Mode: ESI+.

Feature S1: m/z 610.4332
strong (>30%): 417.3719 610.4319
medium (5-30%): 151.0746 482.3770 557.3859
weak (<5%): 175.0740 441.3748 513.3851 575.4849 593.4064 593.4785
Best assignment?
Ion C34H60NO8+, likely [M+NH4]+ of C34H56O8; structure open. Likely class: Prenol lipids. Observed at 183 s.
Fragment ions: 610.4319: precursor | 593.4064: C34H57O8+ | 557.3859: C34H53O6+ | 482.3770: C32H50O3+• | 441.3748: C30H49O2+ | 417.3719: C28H49O2+ | 151.0746: C9H11O2+
Possible structures for C34H56O8 [M+NH4]+ (probability): 0.19 Cc1c(OC2OC(C(=O)O)C(O)C(O)C2O)cc2c(c1C)OC(C)(CCCC(C)CCCC(C)CCCC(C)C)CC2 (in silico) | 0.81 other

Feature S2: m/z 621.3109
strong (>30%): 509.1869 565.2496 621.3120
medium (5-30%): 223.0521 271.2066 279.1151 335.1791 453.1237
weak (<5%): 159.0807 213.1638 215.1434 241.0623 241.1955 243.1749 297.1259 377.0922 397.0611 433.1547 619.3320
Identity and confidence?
Ion C33H51O7P2+, likely [M+H]+ of C33H50O7P2; structure open. Likely class: Benzene and substituted derivatives. Observed at 277 s.
Fragment ions: 621.3120: precursor | 565.2496: C29H43O7P2+ | 509.1869: C25H35O7P2+ | 453.1237: C21H27O7P2+ | 433.1547: C19H31O7P2+ | 397.0611: C17H19O7P2+ | 279.1151: C15H20O3P+ | 271.2066: C19H27O+ | 223.0521: C11H12O3P+ | 215.1434: C15H19O+
Possible structures for C33H50O7P2 [M+H]+ (probability): 0.30 CC(C)(C)c1ccc(OP2OCC3(CO2)COP(=O)(Oc2ccc(C(C)(C)C)cc2C(C)(C)C)OC3)c(C(C)(C)C)c1 | 0.04 CC(C)(C)c1ccc(OP2(=O)OCC3(CO2)COP(=O)(c2ccc(C(C)(C)C)cc2C(C)(C)C)OC3)c(C(C)(C)C)c1 (in silico) | 0.66 other

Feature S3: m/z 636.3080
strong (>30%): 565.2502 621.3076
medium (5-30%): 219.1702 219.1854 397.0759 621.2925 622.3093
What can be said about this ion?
Unassigned. Observed at 281 s.

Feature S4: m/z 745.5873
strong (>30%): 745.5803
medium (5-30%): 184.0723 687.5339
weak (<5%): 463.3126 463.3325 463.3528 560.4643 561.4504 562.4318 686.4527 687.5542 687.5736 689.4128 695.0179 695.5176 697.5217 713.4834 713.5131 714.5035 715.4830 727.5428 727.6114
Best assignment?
Unassigned. Observed at 306 s.

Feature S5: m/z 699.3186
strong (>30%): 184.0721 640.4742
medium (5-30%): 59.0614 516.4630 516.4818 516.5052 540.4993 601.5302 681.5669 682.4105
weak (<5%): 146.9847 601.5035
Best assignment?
Unassigned. Observed at 318 s.

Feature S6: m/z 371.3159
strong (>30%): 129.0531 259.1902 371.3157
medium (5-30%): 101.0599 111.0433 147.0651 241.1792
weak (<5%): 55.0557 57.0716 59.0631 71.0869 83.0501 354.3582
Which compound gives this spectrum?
Level 2: Di(2-ethylhexyl) adipate | C22H42O4 | [M+H]+ | CCCCC(CC)COC(=O)CCCCC(=O)OCC(CC)CCCC. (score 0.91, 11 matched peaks). Observed at 250 s.
Fragment ions: 371.3157: precursor | 259.1902: C14H27O4+ from *OC(=O)CCCCC(=O)OCC(CC)CCCC | 241.1792: C14H25O3+ from *C(=O)CCCCC(=O)OCC(CC)CCCC | 147.0651: C6H11O4+ | 111.0433: C6H7O2+ | 101.0599: C5H9O2+ | 83.0501: C5H7O+

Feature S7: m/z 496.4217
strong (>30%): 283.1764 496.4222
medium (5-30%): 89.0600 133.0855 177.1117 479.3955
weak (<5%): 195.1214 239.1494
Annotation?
Ion C26H58NO7+, likely [M+NH4]+ of C26H54O7; structure open. Likely class: Organooxygen compounds. Observed at 148 s.
Fragment ions: 496.4222: precursor | 479.3955: C26H55O7+ | 283.1764: C12H27O7+
Possible structures for C26H54O7 [M+NH4]+ (probability): 0.30 3,6,9,12,15,18-Hexaoxadotriacontan-1-ol, CCCCCCCCCCCCCCOCCOCCOCCOCCOCCOCCO | 0.07 CCCCCCCCCCCCC(C)OCCOCCOCCOCCOCCOCCO (in silico) | 0.63 other

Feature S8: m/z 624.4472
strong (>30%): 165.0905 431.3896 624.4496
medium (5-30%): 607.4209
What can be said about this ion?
Ion C35H62NO8+, likely [M+NH4]+ of C35H58O8; structure open. Likely class: Prenol lipids. Observed at 190 s.
Fragment ions: 624.4496: precursor | 607.4209: C35H59O8+ | 431.3896: C29H51O2+ | 165.0905: C10H13O2+
Possible structures for C35H58O8 [M+NH4]+ (probability): 0.23 Cc1c(C)c2c(c(C)c1OC1OC(C(=O)O)C(O)C(O)C1O)CCC(C)(CCCC(C)CCCC(C)CCCC(C)C)O2 (in silico) | 0.77 other

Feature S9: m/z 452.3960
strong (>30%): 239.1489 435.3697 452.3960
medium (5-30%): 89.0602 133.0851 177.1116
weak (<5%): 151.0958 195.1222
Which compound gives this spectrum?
Ion C24H54NO6+, likely [M+NH4]+ of C24H50O6; structure open. Observed at 150 s.
Fragment ions: 452.3960: precursor | 435.3697: C24H51O6+ | 239.1489: C10H23O6+
Possible structures for C24H50O6 [M+NH4]+ (probability): 0.43 CCCCCCCCCCCCCCOCCOCCOCCOCCOCCO | 0.05 CCCCCCCCCCCCC(C)OCCOCCOCCOCCOCCO (in silico) | 0.52 other

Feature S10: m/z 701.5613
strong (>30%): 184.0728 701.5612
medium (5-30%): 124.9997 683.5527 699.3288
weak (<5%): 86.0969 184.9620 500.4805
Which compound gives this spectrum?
SM 34:2;O2, C39H77N2O6P, [M+H]+; sphingomyelin by its class-specific fragments. Observed at 314 s.
Fragment ions: 701.5612: precursor | 683.5527: C39H76N2O5P+ | 184.0728: C5H15NO4P+ | 124.9997: C2H6O4P+

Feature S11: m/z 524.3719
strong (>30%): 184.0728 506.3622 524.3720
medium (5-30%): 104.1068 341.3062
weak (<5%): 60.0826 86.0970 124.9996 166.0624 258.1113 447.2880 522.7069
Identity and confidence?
Fragments are those of a lysophosphatidylcholine. Mass fits LPC 18:0, C26H54NO7P, as [M+H]+. Observed at 143 s.
Fragment ions: 524.3720: precursor | 506.3622: C26H53NO6P+ | 447.2880: C23H44O6P+ | 341.3062: C21H41O3+ | 184.0728: C5H15NO4P+ | 166.0624: C5H13NO3P+ | 124.9996: C2H6O4P+ | 104.1068: C5H14NO+ | 86.0970: C5H12N+

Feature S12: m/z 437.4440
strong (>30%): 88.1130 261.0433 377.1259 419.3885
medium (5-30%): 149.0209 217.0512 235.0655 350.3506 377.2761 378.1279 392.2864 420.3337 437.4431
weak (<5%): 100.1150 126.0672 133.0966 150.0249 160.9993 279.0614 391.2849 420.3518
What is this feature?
No confident match or formula. Observed at 265 s.

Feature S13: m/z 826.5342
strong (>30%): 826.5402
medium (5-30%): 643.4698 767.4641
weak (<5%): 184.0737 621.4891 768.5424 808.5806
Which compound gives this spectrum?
Ion C46H78NNaO8P+, likely [M+Na]+ of C46H78NO8P; structure open. Likely class: Glycerophospholipids. Observed at 329 s.
Fragment ions: 826.5402: precursor | 767.4641: C43H69NaO8P+

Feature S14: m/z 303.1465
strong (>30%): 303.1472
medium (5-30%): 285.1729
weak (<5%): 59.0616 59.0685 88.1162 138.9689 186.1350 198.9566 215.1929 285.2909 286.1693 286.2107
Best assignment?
No confident match or formula. Observed at 186 s.

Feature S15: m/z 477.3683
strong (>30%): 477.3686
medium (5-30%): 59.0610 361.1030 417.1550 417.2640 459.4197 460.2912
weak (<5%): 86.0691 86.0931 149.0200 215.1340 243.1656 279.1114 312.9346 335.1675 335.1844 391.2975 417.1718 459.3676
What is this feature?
No annotation. Observed at 266 s.

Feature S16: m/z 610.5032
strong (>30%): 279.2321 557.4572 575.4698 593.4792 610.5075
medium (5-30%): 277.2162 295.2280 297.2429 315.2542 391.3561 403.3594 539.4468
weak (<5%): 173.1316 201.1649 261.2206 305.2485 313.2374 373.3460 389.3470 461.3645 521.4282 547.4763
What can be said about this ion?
Ion C36H68NO6+, likely [M+NH4]+ of C36H64O6; structure open. Observed at 137 s.
Fragment ions: 610.5075: precursor | 593.4792: C36H65O6+ | 575.4698: C36H63O5+ | 557.4572: C36H61O4+ | 539.4468: C36H59O3+ | 403.3594: C27H47O2+ | 391.3561: C26H47O2+ | 315.2542: C18H35O4+ | 297.2429: C18H33O3+ | 295.2280: C18H31O3+ | 279.2321: C18H31O2+ | 277.2162: C18H29O2+

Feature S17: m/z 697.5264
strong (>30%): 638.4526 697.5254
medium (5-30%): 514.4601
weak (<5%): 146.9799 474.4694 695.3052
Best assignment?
Lipid SM 32:1;O2 (C37H75N2O6P, [M+Na]+); chains and positions are not fixed. Observed at 305 s.
Fragment ions: 697.5254: precursor | 638.4526: C34H66NNaO6P+

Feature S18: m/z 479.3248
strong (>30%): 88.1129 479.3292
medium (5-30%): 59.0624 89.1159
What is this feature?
No confident match or formula. Observed at 202 s.

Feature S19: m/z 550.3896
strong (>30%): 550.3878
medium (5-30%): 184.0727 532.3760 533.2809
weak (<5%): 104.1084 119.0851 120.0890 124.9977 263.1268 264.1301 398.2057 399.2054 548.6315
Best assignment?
LPC 20:1, C28H56NO7P, [M+H]+; lysophosphatidylcholine by its class-specific fragments. The chain is known only by its carbons and double bonds. Observed at 153 s.
Fragment ions: 550.3878: precursor | 532.3760: C28H55NO6P+ | 263.1268: C15H19O4+ | 184.0727: C5H15NO4P+ | 119.0851: C9H11+

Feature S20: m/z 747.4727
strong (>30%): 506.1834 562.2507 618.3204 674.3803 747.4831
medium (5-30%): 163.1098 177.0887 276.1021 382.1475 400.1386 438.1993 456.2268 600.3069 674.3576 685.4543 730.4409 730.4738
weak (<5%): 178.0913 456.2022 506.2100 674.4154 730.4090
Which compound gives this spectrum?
No annotation. Observed at 208 s.

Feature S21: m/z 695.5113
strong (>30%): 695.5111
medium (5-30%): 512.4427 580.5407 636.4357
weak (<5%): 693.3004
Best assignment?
Lipid SM 32:2;O2 (C37H73N2O6P, [M+Na]+); chains and positions are not fixed. Observed at 272 s.
Fragment ions: 695.5111: precursor | 636.4357: C34H64NNaO6P+ | 512.4427: C32H59NNaO2+

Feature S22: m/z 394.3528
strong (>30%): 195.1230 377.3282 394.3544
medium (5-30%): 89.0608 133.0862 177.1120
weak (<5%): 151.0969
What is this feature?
Ion C21H48NO5+, likely [M+NH4]+ of C21H44O5; structure open. Observed at 127 s.
Fragment ions: 394.3544: precursor | 377.3282: C21H45O5+ | 195.1230: C8H19O5+ | 151.0969: C6H15O4+
Possible structures for C21H44O5 [M+NH4]+ (probability): 0.26 2-[2-[2-(2-tridecoxyethoxy)ethoxy]ethoxy]ethanol, CCCCCCCCCCCCCOCCOCCOCCOCCO | 0.03 2-[2-[2-[2-(11-methyldodecoxy)ethoxy]ethoxy]ethoxy]ethanol, CC(C)CCCCCCCCCCOCCOCCOCCOCCO | 0.71 other

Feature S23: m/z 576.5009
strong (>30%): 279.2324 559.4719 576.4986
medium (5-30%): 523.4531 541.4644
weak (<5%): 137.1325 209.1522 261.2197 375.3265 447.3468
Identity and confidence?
Ion C36H66NO4+, likely [M+NH4]+ of C36H62O4; structure open. Likely class: Fatty Acyls. Observed at 253 s.
Fragment ions: 576.4986: precursor | 559.4719: C36H63O4+ | 541.4644: C36H61O3+ | 523.4531: C36H59O2+ | 447.3468: C28H47O4+ | 279.2324: C18H31O2+

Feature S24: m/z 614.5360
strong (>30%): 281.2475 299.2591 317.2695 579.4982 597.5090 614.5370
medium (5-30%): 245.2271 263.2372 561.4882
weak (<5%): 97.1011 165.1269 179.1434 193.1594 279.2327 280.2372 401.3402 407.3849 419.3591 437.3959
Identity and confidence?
Ion C36H72NO6+, likely [M+NH4]+ of C36H68O6; structure open. Observed at 167 s.
Fragment ions: 614.5370: precursor | 597.5090: C36H69O6+ | 579.4982: C36H67O5+ | 561.4882: C36H65O4+ | 317.2695: C18H37O4+ | 299.2591: C18H35O3+ | 281.2475: C18H33O2+ | 263.2372: C18H31O+ | 245.2271: C18H29+

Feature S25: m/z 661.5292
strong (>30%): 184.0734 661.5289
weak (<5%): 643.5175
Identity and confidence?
Ion C36H74N2O6P+, likely [M+H]+ of C36H73N2O6P; structure open. Likely class: Sphingolipids. Observed at 281 s.
Fragment ions: 661.5289: precursor | 184.0734: C5H15NO4P+

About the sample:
Species: Homo sapiens
Study design: Plasma from patients in an intensive weight management clinic was profiled by untargeted metabolomics. Patients differed in glycemic status (normoglycemic, pre-diabetic, diabetic) and in the presence of neuropathy. The design supports comparing these groups.
Neuropathy: no neuropathy
Material: plasma
Method: reversed-phase LC-MS QTOF positive mode
Clinical group: Pre-diabetic
Data set: Metabolomics Workbench ST000744 - GNPS - Metabolomics of intensive weight management clinic (IWMC) weight loss
Repository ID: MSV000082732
